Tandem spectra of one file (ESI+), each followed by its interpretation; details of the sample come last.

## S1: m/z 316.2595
70.0654:8[C4H8N+] 72.0811:48[C4H10N+] 84.0809:40[C5H10N+] 85.0840:5 86.0965:35[C5H12N+] 92.9739:4 112.1118:5[C7H14N+] 113.0714:4 116.0703:6[C5H10NO2+] 118.1166:4 129.1020:24[C6H13N2O+] 130.0862:8[C6H12NO2+] 189.1120:7 228.1595:100[C12H22NO3+] 245.1863:16[C12H25N2O3+] 299.2330:34[C16H31N2O3+] 316.2599:56[C16H34N3O3+ precursor]
Best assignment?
Ion C16H34N3O3+, likely [M+H]+ of C16H33N3O3; structure open. Confidence 0.91. tR 49 s.
Structure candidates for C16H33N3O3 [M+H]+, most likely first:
NCCCCNCCCNC(=O)CCCCCCCC(=O)O (in silico) (0.14)
NCCCNCCCCNC(=O)CCCCCCCC(=O)O (in silico) (0.06)
none of these (0.80)

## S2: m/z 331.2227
72.0810:2[C4H10N+] 84.0809:100[C5H10N+] 86.0964:3[C5H12N+] 120.0806:3 128.0700:2[C6H10NO2+] 130.0863:86[C6H12NO2+] 184.1328:5[C10H18NO2+] 202.1434:3[C10H20NO3+] 250.1814:2 268.1906:52[C15H26NO3+] 313.2116:6[C16H29N2O4+] 314.1954:13[C16H28NO5+] 331.2225:72[C16H31N2O5+ precursor]
What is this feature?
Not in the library, but it fragments like Lys-C8:0 (CCCCCCCC(=O)NC(CCCCN)C(=O)O) offset by +58.0055 = +C2H2O2. 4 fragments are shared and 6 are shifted. Ion C16H31N2O5+, neutral C16H30N2O5. The scaffold is a hypothesis. tR 91 s.

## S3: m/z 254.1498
71.0859:3 84.0809:2 95.0603:6[C5H7N2+] 110.0712:100[C5H8N3+] 156.0767:82[C6H10N3O2+] 208.1444:15[C11H18N3O+] 236.1395:4[C12H18N3O2+] 254.1497:22[C12H20N3O3+ precursor]
Annotation?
2-(hexanoylamino)-3-(1H-imidazol-5-yl)propanoic acid, CCCCCC(=O)NC(Cc1cnc[nH]1)C(=O)O or a close isomer (C12H19N3O3, [M+H]+). Likely class: Carboxylic acids and derivatives. Confidence 0.91. tR 67 s.
Structure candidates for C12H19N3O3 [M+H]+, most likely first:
2-(hexanoylamino)-3-(1H-imidazol-5-yl)propanoic acid, CCCCCC(=O)NC(Cc1cnc[nH]1)C(=O)O (0.37)
His-C6:0, CCCCCC(=O)NC(Cc1ncc[nH]1)C(=O)O (0.04)
none of these (0.59)

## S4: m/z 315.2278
58.0656:23[C3H8N+] 70.0653:4[C4H8N+] 84.0809:71[C5H10N+] 86.0601:3[C4H8NO+] 86.0965:2 98.0964:2 127.1228:3 194.1537:10[C12H20NO+] 212.1642:15[C12H22NO2+] 224.1641:2 226.1801:48[C13H24NO2+] 240.1591:3 252.1956:2 258.1700:2 269.2218:12[C15H29N2O2+] 297.2172:9[C16H29N2O3+] 298.2011:9[C16H28NO4+] 315.2276:100[C16H31N2O4+ precursor]
Which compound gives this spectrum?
Ion C16H31N2O4+, likely [M+H]+ of C16H30N2O4; structure open. Confidence 0.70. tR 68 s.

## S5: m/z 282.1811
69.8996:6 84.0809:20[C5H10N+] 86.0963:11[C5H12N+] 95.0604:13[C5H7N2+] 96.9264:6 110.0714:16[C5H8N3+] 120.0808:10[C8H10N+] 129.1025:9[C6H13N2O+] 153.1389:8[C9H17N2+] 210.9851:7 221.1651:15[C13H21N2O+] 236.1757:100[C13H22N3O+] 241.2331:9 282.1811:88[C14H24N3O3+ precursor]
What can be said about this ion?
Tentative composition C14H24N3O3+. This ion alone may not settle the call. Confidence 0.59. tR 72 s.

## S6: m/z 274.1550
70.0654:3[C4H8N+] 72.0811:3[C4H10N+] 84.0809:29[C5H10N+] 86.0965:7[C5H12N+] 109.8758:2 111.0916:2 118.0655:4[C8H8N+] 129.1022:4[C6H13N2O+] 130.0649:6[C9H8N+] 130.0863:3[C6H12NO2+] 145.0759:36[C9H9N2+] 213.1395:3 216.9164:2 229.1334:67[C14H17N2O+] 257.1936:2 274.1546:100[C15H20N3O2+ precursor]
Best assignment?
Tentative composition C15H20N3O2+. This ion alone may not settle the call. Confidence 0.69. tR 54 s.

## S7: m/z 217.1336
58.0655:4 74.0238:5 84.0445:4 84.0810:3 88.1122:15 118.0648:2 130.0501:3 132.0443:3 132.0807:7[C9H10N+] 144.0807:100[C10H10N+] 160.0757:49[C10H10NO+] 171.0916:7[C11H11N2+] 173.1076:5[C11H13N2+] 200.1279:12 217.1335:63[C13H17N2O+ precursor]
Which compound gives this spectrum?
Ion formula C13H17N2O+; adduct and structure open. Confidence 0.99. tR 90 s.

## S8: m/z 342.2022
70.0655:8[C4H8N+] 84.0809:10[C5H10N+] 86.0965:7[C5H12N+] 87.0440:4 95.0605:6[C5H7N2+] 110.0708:22[C5H8N3+] 156.0766:11[C6H10N3O2+] 192.9334:4 296.1965:24[C15H26N3O3+] 298.2128:6[C15H28N3O3+] 342.2021:100[C16H28N3O5+ precursor]
Identity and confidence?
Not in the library, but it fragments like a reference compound (CCCCCCCCC(=O)NC(Cc1c[nH]cn1)C(=O)O) offset by +46.0055 = +CH2O2. (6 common, 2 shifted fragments) Formula C16H27N3O5, [M+H]+. Treat the relationship as a lead only. tR 59 s.

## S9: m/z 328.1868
83.0604:5[C4H7N2+] 84.0805:3[C5H10N+] 93.0449:3[C5H5N2+] 95.0603:15[C5H7N2+] 95.0857:3[C7H11+] 110.0713:44[C5H8N3+] 121.0760:6[C7H9N2+] 136.0869:60[C7H10N3+] 156.0765:7[C6H10N3O2+] 182.0923:44[C8H12N3O2+] 236.1755:7[C13H22N3O+] 264.1707:7[C14H22N3O2+] 267.1706:5[C14H23N2O3+] 282.1498:3 282.1812:66[C14H24N3O3+] 283.1656:5[C14H23N2O4+] 284.1960:4[C14H26N3O3+] 328.1865:100[C15H26N3O5+ precursor]
Annotation?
Ion C15H26N3O5+, likely [M+H]+ of C15H25N3O5; structure open. Likely class: Carboxylic acids and derivatives. Confidence 0.98. tR 91 s.

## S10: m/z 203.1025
70.0654:11[C4H8N+] 82.0652:37[C5H8N+] 84.0808:100[C5H10N+] 98.0964:18[C6H12N+] 128.0705:72[C6H10NO2+] 130.0650:27 130.0864:6[C6H12NO2+] 132.0443:24[C8H6NO+] 132.0803:6 142.0861:18[C7H12NO2+] 144.1381:8 157.0760:13 158.0600:37 160.0392:8 160.0754:51 175.0861:7 185.0711:13 186.0548:8
Which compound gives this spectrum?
Ion formula C8H15N2O4+; adduct and structure open. Likely class: Carboxylic acids and derivatives. Confidence 1.00. tR 67 s.

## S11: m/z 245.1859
71.0858:5 81.0700:27 84.0809:100[C5H10N+] 85.0284:6 86.0318:2 86.0964:3 99.0805:6[C6H11O+] 101.1077:3 112.0761:2[C6H10NO+] 129.1021:91[C6H13N2O+] 130.0862:50[C6H12NO2+] 133.1010:3 147.1126:34[C6H15N2O2+] 182.1537:10[C11H20NO+] 209.1650:4 227.1756:5 228.1595:3 245.1860:57[C12H25N2O3+ precursor]
Identity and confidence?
C12H24N2O3, [M+H]+: CCCCCC(=O)NC(CCCCN)C(=O)O or an isomer (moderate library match). tR 77 s.

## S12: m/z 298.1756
55.9690:3 84.0810:7[C5H10N+] 95.0604:14[C5H7N2+] 110.0712:42[C5H8N3+] 156.0771:6[C6H10N3O2+] 205.1573:4 234.1487:5 237.1600:6[C13H21N2O2+] 247.2713:4 252.1707:100[C13H22N3O2+] 254.1859:5[C13H24N3O2+] 298.1765:94[C14H24N3O4+ precursor]
What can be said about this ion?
Tentative composition C14H24N3O4+. Likely class: Carboxylic acids and derivatives. Confidence 0.64. tR 79 s.
Structure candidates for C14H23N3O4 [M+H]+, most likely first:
O=C(CCCCCCCO)NC(Cc1cnc[nH]1)C(=O)O (in silico) (0.06)
CCCCCCC(O)C(=O)NC(Cc1cnc[nH]1)C(=O)O (in silico) (0.05)
none of these (0.89)

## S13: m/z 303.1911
60.0559:6 70.0655:9[C4H8N+] 72.0810:6[C4H10N+] 83.0858:8[C6H11+] 84.0809:100[C5H10N+] 86.0965:6[C5H12N+] 129.1022:38[C6H13N2O+] 130.0863:25[C6H12NO2+] 130.0951:5 147.1125:19[C6H15N2O2+] 156.0770:5 175.1188:10 191.0760:15 203.0768:9 245.1282:11 267.1706:13[C14H23N2O3+] 283.1591:5 303.1930:29[C14H27N2O5+ precursor]
Which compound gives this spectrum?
Tentative composition C14H27N2O5+. Likely class: Carboxylic acids and derivatives. Confidence 0.65. tR 51 s.
Structure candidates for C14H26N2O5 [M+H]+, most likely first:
8-[[(1S)-5-amino-1-carboxypentyl]amino]-8-oxooctanoic acid, NCCCCC(NC(=O)CCCCCCC(=O)O)C(=O)O (in silico) (0.18)
none of these (0.82)

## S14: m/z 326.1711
71.0857:6[C5H11+] 81.0448:3[C4H5N2+] 83.0605:4[C4H7N2+] 84.0807:2[C5H10N+] 95.0604:13[C5H7N2+] 99.0804:4[C6H11O+] 110.0711:22[C5H8N3+] 112.0867:14[C5H10N3+] 152.0947:9[C8H12N2O+•] 156.0767:23[C6H10N3O2+] 165.1017:3[C9H13N2O+] 208.1576:2[C12H20N2O+•] 264.1700:4[C14H22N3O2+] 280.1641:2 281.1497:2[C14H21N2O4+] 282.1813:4[C14H24N3O3+] 308.1597:3[C15H22N3O4+] 326.1710:100[C15H24N3O5+ precursor]
Which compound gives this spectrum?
Ion C15H24N3O5+, likely [M+H]+ of C15H23N3O5; structure open. Likely class: Carboxylic acids and derivatives. Confidence 0.86. tR 85 s.
Structure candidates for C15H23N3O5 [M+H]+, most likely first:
O=C(O)CCCCCCCC(=O)NC(Cc1cnc[nH]1)C(=O)O (in silico) (0.18)
none of these (0.82)

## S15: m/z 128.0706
55.0547:14[C4H7+] 57.0703:3 58.0655:3 69.0701:5[C5H9+] 70.0652:3 82.0652:100[C5H8N+] 84.0808:22[C5H10N+] 85.0840:2 86.0965:5 100.0756:6[C5H10NO+] 105.0032:2 128.0704:47[C6H10NO2+ precursor]
Identity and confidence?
Ion formula C6H10NO2+; adduct and structure open. Confidence 1.00. tR 64 s.

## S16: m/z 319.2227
84.0808:100[C5H10N+] 86.0964:2 95.0855:4 112.1118:5[C7H14N+] 128.1432:4[C8H18N+] 130.0862:82[C6H12NO2+] 130.1225:5[C7H16NO+] 147.1125:3 172.1328:6[C9H18NO2+] 190.1435:12[C9H20NO3+] 196.1696:6[C12H22NO+] 212.2005:5[C13H26NO+] 241.1906:5[C13H25N2O2+] 256.1906:3 259.2016:20[C13H27N2O3+] 274.2007:3 301.2118:6[C15H29N2O4+] 319.2226:77[C15H31N2O5+ precursor]
Annotation?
Ion C15H31N2O5+, likely [M+H]+ of C15H30N2O5; structure open. Likely class: Carboxylic acids and derivatives. Confidence 0.99. tR 73 s.

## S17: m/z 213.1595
69.0703:7[C5H9+] 70.0655:9[C4H8N+] 72.0811:10[C4H10N+] 81.9827:6 84.0807:15[C5H10N+] 86.0964:19[C5H12N+] 88.0757:11[C4H10NO+] 88.9003:6 94.9441:6 110.0711:9 151.1235:13[C9H15N2+] 154.1220:10[C9H16NO+] 165.1385:10[C10H17N2+] 195.1490:38[C11H19N2O+] 196.1323:7[C11H18NO2+] 197.0780:7 213.1598:100[C11H21N2O2+ precursor]
Which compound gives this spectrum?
Ion formula C11H21N2O2+; adduct and structure open. Confidence 0.96. tR 81 s.

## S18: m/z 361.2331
56.9736:5 84.0809:100[C5H10N+] 129.1031:8[C6H13N2O+] 130.0863:44[C6H12NO2+] 172.1332:15[C9H18NO2+] 238.0000:8 284.1847:16[C15H26NO4+] 301.2135:43 334.2410:8 361.2345:74[C17H33N2O6+ precursor]
Which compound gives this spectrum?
Ion C17H33N2O6+, likely [M+H]+ of C17H32N2O6; structure open. Likely class: Carboxylic acids and derivatives. Confidence 0.92. tR 92 s.

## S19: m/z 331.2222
70.0654:3[C4H8N+] 72.0810:3[C4H10N+] 84.0808:100[C5H10N+] 86.0968:2[C5H12N+] 129.1020:8[C6H13N2O+] 130.0862:74[C6H12NO2+] 184.1331:6[C10H18NO2+] 202.1435:2[C10H20NO3+] 250.1797:3 267.2066:3 268.1907:30[C15H26NO3+] 313.2110:3 314.1956:6[C16H28NO5+] 331.2227:52[C16H31N2O5+ precursor]
Best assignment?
Level 3: related to the [M+H]+ ion of Lys-C8:0, CCCCCCCC(=O)NC(CCCCN)C(=O)O, with +C2H2O2 (+58.0055 Da). 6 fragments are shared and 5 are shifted. Ion C16H31N2O5+, neutral C16H30N2O5. Treat the relationship as a lead only. tR 68 s.

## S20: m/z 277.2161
67.0546:24[C5H7+] 71.0858:17[C5H11+] 79.0543:23[C6H7+] 81.0700:31[C6H9+] 83.0857:12[C6H11+] 93.0697:55[C7H9+] 95.0855:31[C7H11+] 105.0697:19[C8H9+] 107.0854:44[C8H11+] 109.1010:13[C8H13+] 119.0855:15[C9H11+] 121.1009:30 133.1011:17 135.1167:29[C10H15+] 147.1164:16[C11H15+] 149.1323:18[C11H17+] 161.1326:13[C12H17+] 277.2163:100[C18H29O2+ precursor]
Which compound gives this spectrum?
[M+H]+ of FA 18:4, C18H28O2; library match, given at the level the spectrum supports. The chain is known only by its carbons and double bonds. Class: fatty acid. tR 77 s.

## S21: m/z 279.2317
67.0546:79[C5H7+] 69.0702:7[C5H9+] 81.0700:100[C6H9+] 84.0810:10 93.0698:11[C7H9+] 95.0854:94[C7H11+] 107.0852:10[C8H11+] 109.1012:40[C8H13+] 121.1014:10 123.1167:25[C9H15+] 131.0856:7[C10H11+] 135.1168:12[C10H15+] 137.1323:16[C10H17+] 150.1278:6 151.1479:7[C11H19+] 173.1323:9 195.1377:6[C12H19O2+] 279.2316:36[C18H31O2+ precursor]
What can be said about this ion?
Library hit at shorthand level: FA 18:3 | C18H30O2 | [M+H]+. Compound class: fatty acid. tR 74 s.

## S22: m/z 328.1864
83.0605:6[C4H7N2+] 84.0807:6[C5H10N+] 86.0963:3[C5H12N+] 95.0604:18[C5H7N2+] 96.9555:3 110.0711:48[C5H8N3+] 111.0552:5[C5H7N2O+] 112.0865:3[C5H10N3+] 156.0765:13[C6H10N3O2+] 182.0933:4 246.2218:4 267.1693:5[C14H23N2O3+] 268.1648:3 282.1809:67[C14H24N3O3+] 283.1685:4 284.1966:5[C14H26N3O3+] 310.1723:4 328.1863:100[C15H26N3O5+ precursor]
Identity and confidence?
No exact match. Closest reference: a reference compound, CCCCCCCCC(=O)NC(Cc1c[nH]cn1)C(=O)O ([M+H]+ 296.1969), shifted by +31.9898 (+O2). 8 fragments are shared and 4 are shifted. So [M+H]+ of C15H25N3O5. Likely change: two more oxygens. The link is tentative. tR 68 s.

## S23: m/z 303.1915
70.0653:2 83.0856:2 84.0808:100[C5H10N+] 86.0967:2 120.0810:3 129.1017:6[C6H13N2O+] 130.0861:10[C6H12NO2+] 147.1129:3 222.1489:3 239.1748:6[C13H23N2O2+] 240.1593:19[C13H22NO3+] 267.1699:2 285.1814:3 303.1906:20[C14H27N2O5+ precursor]
Which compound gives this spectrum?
Ion C14H27N2O5+, likely [M+H]+ of C14H26N2O5; structure open. Likely class: Carboxylic acids and derivatives. Confidence 0.98. tR 74 s.
Structure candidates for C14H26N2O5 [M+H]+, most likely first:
8-[[(5S)-5-amino-5-carboxypentyl]amino]-8-oxooctanoic acid, NC(CCCCNC(=O)CCCCCCC(=O)O)C(=O)O (in silico) (0.07)
8-[[(1S)-5-amino-1-carboxypentyl]amino]-8-oxooctanoic acid, NCCCCC(NC(=O)CCCCCCC(=O)O)C(=O)O (in silico) (0.06)
none of these (0.87)

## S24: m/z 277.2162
67.0546:24[C5H7+] 69.0702:15[C5H9+] 79.0544:34[C6H7+] 81.0700:37[C6H9+] 84.0809:22 91.0541:13[C7H7+] 93.0700:60[C7H9+] 95.0853:23[C7H11+] 105.0700:16[C8H9+] 107.0856:45[C8H11+] 119.0858:12[C9H11+] 121.1013:34 133.1013:18 135.1169:34[C10H15+] 147.1165:14[C11H15+] 149.1324:20[C11H17+] 161.1320:14[C12H17+] 277.2163:100[C18H29O2+ precursor]
Annotation?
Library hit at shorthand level: FA 18:4 | C18H28O2 | [M+H]+. Belongs to fatty acid. tR 53 s.

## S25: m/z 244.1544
51.0415:4 51.9868:3 60.0812:4[C3H10N+] 70.0654:15[C4H8N+] 83.0492:12[C5H7O+] 84.0446:9[C4H6NO+] 84.0808:23[C5H10N+] 85.0285:100[C4H5O2+] 86.0964:10[C5H12N+] 101.0602:4[C5H9O2+] 115.0694:4 129.1020:13 149.1949:4 177.2062:4 185.0806:26[C9H13O4+] 244.1537:31[C12H22NO4+ precursor]
Identity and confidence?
CAR 5:1, C12H21NO4, [M+H]+; acylcarnitine by its class-specific fragments. tR 78 s.

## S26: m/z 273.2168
63.9986:5 70.0653:7[C4H8N+] 84.0809:100[C5H10N+] 86.0963:11[C5H12N+] 130.0862:40[C6H12NO2+] 174.0882:6 196.1691:10[C12H22NO+] 210.1852:10[C13H24NO+] 256.1904:8[C14H26NO3+] 273.2159:38[C14H29N2O3+ precursor]
Identity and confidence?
Ion C14H29N2O3+, likely [M+H]+ of C14H28N2O3; structure open. Likely class: Carboxylic acids and derivatives. Confidence 0.97. tR 79 s.
Structure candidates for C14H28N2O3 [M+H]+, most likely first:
Lys-C8:0, CCCCCCCC(=O)NC(CCCCN)C(=O)O (0.30)
N(6)-(Octanoyl)lysine, CCCCCCCC(=O)NCCCCC(N)C(=O)O (0.11)
none of these (0.59)

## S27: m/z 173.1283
58.0506:4 69.0701:7 70.0655:16[C4H8N+] 84.0809:100[C5H10N+] 86.0965:26 98.0966:6[C6H12N+] 110.0963:8[C7H12N+] 112.1122:32[C7H14N+] 128.1068:9[C7H14NO+] 130.0863:23[C6H12NO2+] 131.0856:7 150.0141:7 155.1267:5 156.1017:28[C8H14NO2+] 173.1297:14[C8H17N2O2+ precursor]
Annotation?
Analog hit: N-Methyllysine | CNCCCCC(N)C(=O)O | [M+H]+ | delta +12.0000 | +C. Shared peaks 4, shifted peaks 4. So [M+H]+ of C8H16N2O2. The link is tentative. tR 61 s.

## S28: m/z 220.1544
51.0590:5 60.0447:41[C2H6NO+] 70.0655:7[C4H8N+] 84.0809:15[C5H10N+] 84.9598:9 88.0393:94[C3H6NO2+] 102.0552:11[C4H8NO2+] 105.0694:7[C8H9+] 124.1117:12[C8H14N+] 125.0963:7[C8H13O+] 142.1229:100[C8H16NO+] 160.1327:12[C8H18NO2+] 184.1328:25[C10H18NO2+] 202.1437:23[C10H20NO3+] 220.1540:73[C10H22NO4+ precursor]
Which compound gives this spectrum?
Ion formula C10H22NO4+; adduct and structure open. Confidence 1.00. tR 91 s.

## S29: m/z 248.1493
70.0656:12[C4H8N+] 84.0809:30[C5H10N+] 88.0394:13[C3H6NO2+] 98.0118:5 109.1013:9[C8H13+] 113.1318:5[C8H17+] 120.0807:7[C8H10N+] 152.1075:7[C9H14NO+] 154.0449:6 168.1382:13[C10H18NO+] 170.1174:100[C9H16NO2+] 188.1286:10[C9H18NO3+] 212.1278:21[C11H18NO3+] 248.1490:44[C11H22NO5+ precursor]
What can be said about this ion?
Ion C11H22NO5+, likely [M+H]+ of C11H21NO5; structure open. Likely class: Carboxylic acids and derivatives. Confidence 0.95. tR 58 s.

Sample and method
Source given for the study: environmental samples
Mass spectrometer: Q Exactive
Method: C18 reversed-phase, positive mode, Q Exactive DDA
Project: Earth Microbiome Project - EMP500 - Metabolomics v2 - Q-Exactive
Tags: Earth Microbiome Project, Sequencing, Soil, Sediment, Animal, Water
